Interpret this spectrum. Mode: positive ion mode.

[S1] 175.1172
strong (>30%): 70.064 [C4H8N+] 130.095 [C5H12N3O+]
medium (5-30%): 71.067 72.081 [C4H10N+] 82.064 [C5H8N+] 87.042 96.042 [C5H6NO+] 98.059 [C5H8NO+] 110.972 114.053 [C5H8NO2+] 116.070 [C5H10NO2+] 128.068 158.092 175.115
Ion C6H15N4O2+; neutral C6H14N4O2, RDBE 2; structure open. RT = 0.3 min

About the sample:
Species: Mus musculus
MS platform: maXis
Run details: method: C18 reverse phase, positive ESI, Bruker maXis Impact; sex: female; time: day 0; health: healthy; treatment: Salmonella infection; material: feces; extract: 50% methanol
Project: SEED - Mouse Fecal Samples
